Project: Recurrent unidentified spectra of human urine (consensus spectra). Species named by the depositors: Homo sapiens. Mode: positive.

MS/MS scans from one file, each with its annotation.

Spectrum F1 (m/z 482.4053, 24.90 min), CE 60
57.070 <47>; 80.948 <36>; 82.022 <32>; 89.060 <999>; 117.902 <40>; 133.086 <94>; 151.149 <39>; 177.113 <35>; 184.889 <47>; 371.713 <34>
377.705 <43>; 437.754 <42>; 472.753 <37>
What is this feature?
Ion C25H56NO7+, likely [M+NH4]+ of C25H52O7; structure open.
Ranked candidates for C25H52O7 [M+NH4]+: CCCCCCCCCCCCCOCCOCCOCCOCCOCCOCCO: 0.51 | CC(C)CCCCCCCCCCOCCOCCOCCOCCOCCOCCO: 0.04 | other: 0.45
Peaks: 57.070 C4H9+

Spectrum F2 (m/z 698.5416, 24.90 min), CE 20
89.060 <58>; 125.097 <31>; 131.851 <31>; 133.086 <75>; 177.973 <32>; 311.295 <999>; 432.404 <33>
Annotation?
Ion C36H76NO11+, likely [M+NH4]+ of C36H72O11; structure open.
Ranked candidates for C36H72O11 [M+NH4]+: CCCCCCCCCCCCCCCCCC(=O)OCCOCCOCCOCCOCCOCCOCCOCCOCCO: 0.49 | other: 0.51
Peaks: 311.295 C20H39O2+ | 133.086 C6H13O3+ | 89.060 C4H9O2+

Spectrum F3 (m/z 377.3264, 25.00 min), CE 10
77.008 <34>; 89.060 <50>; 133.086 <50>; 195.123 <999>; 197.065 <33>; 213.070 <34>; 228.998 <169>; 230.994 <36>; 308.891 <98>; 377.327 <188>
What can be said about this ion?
Ion C21H45O5+, likely [M+H]+ of C21H44O5; structure open.
Ranked candidates for C21H44O5 [M+H]+: 2-[2-[2-(2-tridecoxyethoxy)ethoxy]ethoxy]ethanol, CCCCCCCCCCCCCOCCOCCOCCOCCO: 0.12 | other: 0.88
Peaks: 377.327 C21H45O5+ (precursor) | 195.123 C8H19O5+

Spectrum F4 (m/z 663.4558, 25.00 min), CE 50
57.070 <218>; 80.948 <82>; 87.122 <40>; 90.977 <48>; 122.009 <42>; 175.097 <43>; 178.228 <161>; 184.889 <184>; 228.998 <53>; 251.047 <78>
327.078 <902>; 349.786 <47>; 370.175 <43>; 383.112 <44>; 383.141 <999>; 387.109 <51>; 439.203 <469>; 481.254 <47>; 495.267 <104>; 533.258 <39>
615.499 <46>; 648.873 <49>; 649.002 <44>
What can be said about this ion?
Ion C42H64O4P+, likely [M+H]+ of C42H63O4P; structure open.
Ranked candidates for C42H63O4P [M+H]+: Tris(2,4-di-tert-butylphenyl)phosphate, CC(C)(C)c1ccc(OP(=O)(Oc2ccc(C(C)(C)C)cc2C(C)(C)C)Oc2ccc(C(C)(C)C)cc2C(C)(C)C)c(C(C)(C)C)c1: 0.44 | tris[2-(2,4,4-trimethylpentan-2-yl)phenyl] phosphate, CC(C)(C)CC(C)(C)c1ccccc1OP(=O)(Oc1ccccc1C(C)(C)CC(C)(C)C)Oc1ccccc1C(C)(C)CC(C)(C)C: 0.05 | other: 0.51
Peaks: 495.267 C30H40O4P+ | 439.203 C26H32O4P+ | 383.141 C22H24O4P+ | 327.078 C18H16O4P+ | 251.047 C12H12O4P+ | 57.070 C4H9+

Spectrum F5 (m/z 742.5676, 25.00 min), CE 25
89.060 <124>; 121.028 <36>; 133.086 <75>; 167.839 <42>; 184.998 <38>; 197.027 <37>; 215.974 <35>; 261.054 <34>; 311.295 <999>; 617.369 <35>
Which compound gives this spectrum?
Ion C38H80NO12+, likely [M+NH4]+ of C38H76O12; structure open.
Ranked candidates for C38H76O12 [M+NH4]+: CCCCCCCCCCCCCCCCCC(=O)OCCOCCOCCOCCOCCOCCOCCOCCOCCOCCO: 0.51 | other: 0.49
Peaks: 311.295 C20H39O2+ | 133.086 C6H13O3+ | 89.060 C4H9O2+

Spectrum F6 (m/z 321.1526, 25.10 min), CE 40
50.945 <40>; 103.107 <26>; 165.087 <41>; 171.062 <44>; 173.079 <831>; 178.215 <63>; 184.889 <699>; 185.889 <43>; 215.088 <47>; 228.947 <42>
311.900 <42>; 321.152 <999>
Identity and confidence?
Ion C12H26NaO8+, likely [M+Na]+ of C12H26O8; structure open.
Ranked candidates for C12H26O8 [M+Na]+: OCCOCCOCCOCC(O)OCCOCCO: 0.08 | OCCOCCOCCOC(CO)OCCOCCO (in silico): 0.07 | OCCOCCOCCOC(O)COCCOCCO (in silico): 0.04 | other: 0.81
Peaks: 321.152 C12H26NaO8+ (precursor) | 173.079 C6H14NaO4+

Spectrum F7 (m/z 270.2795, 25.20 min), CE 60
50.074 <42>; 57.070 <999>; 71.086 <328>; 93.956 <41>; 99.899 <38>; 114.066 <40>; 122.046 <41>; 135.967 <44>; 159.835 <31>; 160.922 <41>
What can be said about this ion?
Composition C17H36NO+; not identified further.
Peaks: 71.086 C5H11+ | 57.070 C4H9+

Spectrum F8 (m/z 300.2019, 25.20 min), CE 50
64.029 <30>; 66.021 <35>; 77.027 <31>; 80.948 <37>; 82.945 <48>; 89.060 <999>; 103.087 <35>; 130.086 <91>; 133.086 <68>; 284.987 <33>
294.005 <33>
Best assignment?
[M+NH4]+ of C12H26O7: Hexaethylene glycol, OCCOCCOCCOCCOCCOCCO, or an isomer much like it.
Ranked candidates for C12H26O7 [M+NH4]+: Hexaethylene glycol, OCCOCCOCCOCCOCCOCCO: 0.44 | other: 0.56
Peaks: 133.086 C6H13O3+ | 89.060 C4H9O2+

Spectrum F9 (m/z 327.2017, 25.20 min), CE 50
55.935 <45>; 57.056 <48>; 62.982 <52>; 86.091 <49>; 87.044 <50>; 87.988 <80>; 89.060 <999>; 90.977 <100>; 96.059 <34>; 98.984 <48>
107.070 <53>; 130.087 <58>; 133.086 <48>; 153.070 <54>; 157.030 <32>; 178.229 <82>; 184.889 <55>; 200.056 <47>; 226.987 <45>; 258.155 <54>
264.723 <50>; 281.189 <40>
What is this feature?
Composition C14H31O8+; not identified further. Class: Organooxygen compounds. Possibly formed in the source.
Peaks: 153.070 C12H9+ | 133.086 C6H13O3+ | 107.070 C4H11O3+ | 89.060 C4H9O2+ | 87.044 C4H7O2+

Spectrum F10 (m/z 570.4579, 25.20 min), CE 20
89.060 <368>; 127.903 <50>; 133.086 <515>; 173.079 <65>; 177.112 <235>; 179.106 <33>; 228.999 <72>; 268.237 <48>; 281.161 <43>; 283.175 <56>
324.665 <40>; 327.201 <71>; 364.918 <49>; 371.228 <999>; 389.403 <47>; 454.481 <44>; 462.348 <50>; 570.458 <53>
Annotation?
Ion C29H64NO9+, likely [M+NH4]+ of C29H60O9; structure open.
Ranked candidates for C29H60O9 [M+NH4]+: CCCCCCCCCCCC(C)OCCOCCOCCOCCOCCOCCOCCOCCO: 0.23 | CCCCCCCCCCCCCOCCOCCOCCOCCOCCOCCOCCOCCO: 0.06 | CCCCCCC(CCCCCC)OCCOCCOCCOCCOCCOCCOCCOCCO (in silico): 0.03 | other: 0.68
Peaks: 570.458 C29H64NO9+ (precursor) | 371.228 C16H35O9+ | 327.201 C14H31O8+ | 283.175 C12H27O7+ | 177.112 C8H17O4+ | 133.086 C6H13O3+ | 89.060 C4H9O2+

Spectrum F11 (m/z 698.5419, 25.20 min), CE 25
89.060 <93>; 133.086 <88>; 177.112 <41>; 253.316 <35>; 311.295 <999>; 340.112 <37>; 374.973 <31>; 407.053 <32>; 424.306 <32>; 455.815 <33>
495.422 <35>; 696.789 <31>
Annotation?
Ion C36H76NO11+, likely [M+NH4]+ of C36H72O11; structure open.
Ranked candidates for C36H72O11 [M+NH4]+: CCCCCCCCCCCCCCCCCC(=O)OCCOCCOCCOCCOCCOCCOCCOCCOCCO: 0.49 | other: 0.51
Peaks: 311.295 C20H39O2+ | 177.112 C8H17O4+ | 133.086 C6H13O3+ | 89.060 C4H9O2+

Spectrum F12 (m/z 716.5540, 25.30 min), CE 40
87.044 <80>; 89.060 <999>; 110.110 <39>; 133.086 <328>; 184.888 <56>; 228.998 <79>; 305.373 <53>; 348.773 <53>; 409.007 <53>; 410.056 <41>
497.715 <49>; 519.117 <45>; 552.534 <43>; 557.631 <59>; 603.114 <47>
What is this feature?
Ion C36H78NO12+, likely [M+NH4]+ of C36H74O12; structure open.
Ranked candidates for C36H74O12 [M+NH4]+: CCCCCCCCCCCCCCOCCOCCOCCOCCOCCOCCOCCOCCOCCOCCOCCO: 0.31 | other: 0.69
Peaks: 133.086 C6H13O3+ | 89.060 C4H9O2+ | 87.044 C4H7O2+

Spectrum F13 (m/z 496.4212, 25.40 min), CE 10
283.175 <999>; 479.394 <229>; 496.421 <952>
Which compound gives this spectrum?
Composition C26H58NO7+; not identified further.
Ranked candidates for C26H54O7 [M+NH4]+: 3,6,9,12,15,18-Hexaoxadotriacontan-1-ol, CCCCCCCCCCCCCCOCCOCCOCCOCCOCCOCCO: 0.34 | other: 0.66
Peaks: 496.421 C26H58NO7+ (precursor) | 479.394 C26H55O7+ | 283.175 C12H27O7+

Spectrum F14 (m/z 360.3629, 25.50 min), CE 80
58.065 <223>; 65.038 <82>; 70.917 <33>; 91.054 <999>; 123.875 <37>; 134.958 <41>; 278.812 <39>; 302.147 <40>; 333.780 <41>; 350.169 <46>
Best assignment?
[M]+ of C25H46N: Cetalkonium, CCCCCCCCCCCCCCCC[N+](C)(C)Cc1ccccc1, or an isomer much like it.
Ranked candidates for C25H46N [M]+: Cetalkonium, CCCCCCCCCCCCCCCC[N+](C)(C)Cc1ccccc1: 0.92 | other: 0.08
Peaks: 91.054 C7H7+ | 65.038 C5H5+ | 58.065 C3H8N+

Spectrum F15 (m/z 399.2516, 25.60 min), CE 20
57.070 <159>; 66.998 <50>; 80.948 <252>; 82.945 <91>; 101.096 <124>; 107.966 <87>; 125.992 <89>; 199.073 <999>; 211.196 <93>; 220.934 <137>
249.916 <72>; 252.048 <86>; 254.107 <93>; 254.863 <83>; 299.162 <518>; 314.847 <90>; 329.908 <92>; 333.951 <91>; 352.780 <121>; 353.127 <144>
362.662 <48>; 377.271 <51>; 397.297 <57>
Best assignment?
[M+H]+ of C18H39O7P: Tri(butoxyethyl)phosphate, CCCCOCCOP(=O)(OCCOCCCC)OCCOCCCC, or an isomer much like it.
Ranked candidates for C18H39O7P [M+H]+: Tri(butoxyethyl)phosphate, CCCCOCCOP(=O)(OCCOCCCC)OCCOCCCC: 0.50 | tris[1-(2-methylpropoxy)ethyl] phosphate, CC(C)COC(C)OP(=O)(OC(C)OCC(C)C)OC(C)OCC(C)C: 0.09 | other: 0.41
Peaks: 299.162 C12H28O6P+ | 199.073 C6H16O5P+ | 101.096 C6H13O+ | 57.070 C4H9+

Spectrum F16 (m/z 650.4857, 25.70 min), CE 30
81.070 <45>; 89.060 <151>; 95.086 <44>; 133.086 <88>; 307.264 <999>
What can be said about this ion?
Ion C34H68NO10+, likely [M+NH4]+ of C34H64O10; structure open. Class: Fatty Acyls.
Ranked candidates for C34H64O10 [M+NH4]+: CCCCCC=CCC=CCCCCCCCC(=O)OCCOCCOCCOCCOCCOCCOCCOCCO (in silico): 0.19 | other: 0.81
Peaks: 307.264 C20H35O2+ | 95.086 C7H11+ | 81.070 C6H9+

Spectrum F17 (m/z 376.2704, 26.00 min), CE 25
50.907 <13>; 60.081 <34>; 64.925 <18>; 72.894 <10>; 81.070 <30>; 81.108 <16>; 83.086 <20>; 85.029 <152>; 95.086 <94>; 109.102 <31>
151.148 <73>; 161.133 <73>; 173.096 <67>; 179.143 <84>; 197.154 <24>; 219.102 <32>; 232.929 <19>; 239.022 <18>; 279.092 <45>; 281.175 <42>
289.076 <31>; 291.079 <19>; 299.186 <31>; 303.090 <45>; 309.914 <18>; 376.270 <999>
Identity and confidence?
Level 3: CAR 12:0;O2 | C19H37NO6 | [M+H]+.
Peaks: 376.270 C19H38NO6+ (precursor) | 299.186 C16H27O5+ | 281.175 C16H25O4+ | 197.154 C12H21O2+ | 179.143 C12H19O+ | 173.096 C12H13O+ | 161.133 C12H17+ | 151.148 C11H19+ | 109.102 C8H13+ | 95.086 C7H11+ | 85.029 C4H5O2+ | 83.086 C6H11+ | 81.070 C6H9+ | 60.081 C3H10N+

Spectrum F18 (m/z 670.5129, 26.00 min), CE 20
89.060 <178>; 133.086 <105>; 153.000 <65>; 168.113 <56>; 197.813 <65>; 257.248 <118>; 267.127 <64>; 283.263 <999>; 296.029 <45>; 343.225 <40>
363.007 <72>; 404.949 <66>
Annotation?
Ion C34H72NO11+, likely [M+NH4]+ of C34H68O11; structure open.
Ranked candidates for C34H68O11 [M+NH4]+: CCCCCCCCCCCCCCCC(=O)OCCOCCOCCOCCOCCOCCOCCOCCOCCO: 0.51 | other: 0.49
Peaks: 283.263 C18H35O2+ | 257.248 C16H33O2+ | 133.086 C6H13O3+ | 89.060 C4H9O2+

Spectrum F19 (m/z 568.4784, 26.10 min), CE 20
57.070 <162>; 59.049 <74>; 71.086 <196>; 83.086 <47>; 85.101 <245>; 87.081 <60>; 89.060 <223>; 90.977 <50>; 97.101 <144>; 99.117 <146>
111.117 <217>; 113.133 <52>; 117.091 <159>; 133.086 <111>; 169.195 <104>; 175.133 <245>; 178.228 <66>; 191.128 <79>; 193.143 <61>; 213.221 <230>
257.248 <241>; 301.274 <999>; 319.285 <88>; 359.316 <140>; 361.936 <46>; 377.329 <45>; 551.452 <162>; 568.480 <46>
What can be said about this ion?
Ion C30H66NO8+, likely [M+NH4]+ of C30H62O8; structure open.
Ranked candidates for C30H62O8 [M+NH4]+: CCCCCCCCCCCCOCCOCCOCCOC(C)COC(C)COC(C)COC(C)CO (in silico): 0.14 | CCCCCCCCCCCCOCCOCCOCCOCC(C)OCC(C)OCC(C)OCC(C)O (in silico): 0.03 | other: 0.83
Peaks: 568.480 C30H66NO8+ (precursor) | 551.452 C30H63O8+ | 319.285 C18H39O4+ | 301.274 C18H37O3+ | 257.248 C16H33O2+ | 213.221 C14H29O+ | 193.143 C9H21O4+ | 191.128 C9H19O4+ | 175.133 C9H19O3+ | 169.195 C12H25+ | 117.091 C6H13O2+ | 113.133 C8H17+ | 111.117 C8H15+ | 99.117 C7H15+ | 97.101 C7H13+ | 87.081 C5H11O+ | 85.101 C6H13+ | 83.086 C6H11+ | 71.086 C5H11+ | 59.049 C3H7O+ | 57.070 C4H9+

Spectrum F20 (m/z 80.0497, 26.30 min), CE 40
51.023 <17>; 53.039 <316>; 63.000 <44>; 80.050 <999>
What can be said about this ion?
Composition C5H6N+; not identified further.
Peaks: 80.050 C5H6N+ (precursor) | 53.039 C4H5+ | 51.023 C4H3+

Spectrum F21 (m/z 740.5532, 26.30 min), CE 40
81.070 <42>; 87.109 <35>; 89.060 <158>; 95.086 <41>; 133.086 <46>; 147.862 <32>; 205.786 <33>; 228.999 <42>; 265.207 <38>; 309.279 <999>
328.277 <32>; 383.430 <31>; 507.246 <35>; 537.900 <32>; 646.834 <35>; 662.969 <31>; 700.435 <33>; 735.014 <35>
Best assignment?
Ion C38H78NO12+, likely [M+NH4]+ of C38H74O12; structure open.
Ranked candidates for C38H74O12 [M+NH4]+: CCCCCCCCC=CCCCCCCCC(=O)OCCOCCOCCOCCOCCOCCOCCOCCOCCOCCO (in silico): 0.22 | other: 0.78
Peaks: 309.279 C20H37O2+ | 228.999 C8H5O8+ | 133.086 C6H13O3+ | 95.086 C7H11+ | 89.060 C4H9O2+ | 81.070 C6H9+

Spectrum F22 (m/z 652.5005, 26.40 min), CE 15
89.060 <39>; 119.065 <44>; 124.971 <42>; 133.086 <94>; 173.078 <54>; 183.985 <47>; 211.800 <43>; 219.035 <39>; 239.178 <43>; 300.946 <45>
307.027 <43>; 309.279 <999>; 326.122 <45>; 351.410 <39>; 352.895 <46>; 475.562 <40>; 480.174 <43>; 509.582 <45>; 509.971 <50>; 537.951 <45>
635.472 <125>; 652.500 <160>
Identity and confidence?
Ion C34H70NO10+, likely [M+NH4]+ of C34H66O10; structure open.
Ranked candidates for C34H66O10 [M+NH4]+: CCCCCCCCC=CCCCCCCCC(=O)OCCOCCOCCOCCOCCOCCOCCOCCO: 0.46 | other: 0.54
Peaks: 652.500 C34H70NO10+ (precursor) | 635.472 C34H67O10+ | 309.279 C20H37O2+ | 124.971 CHO7+
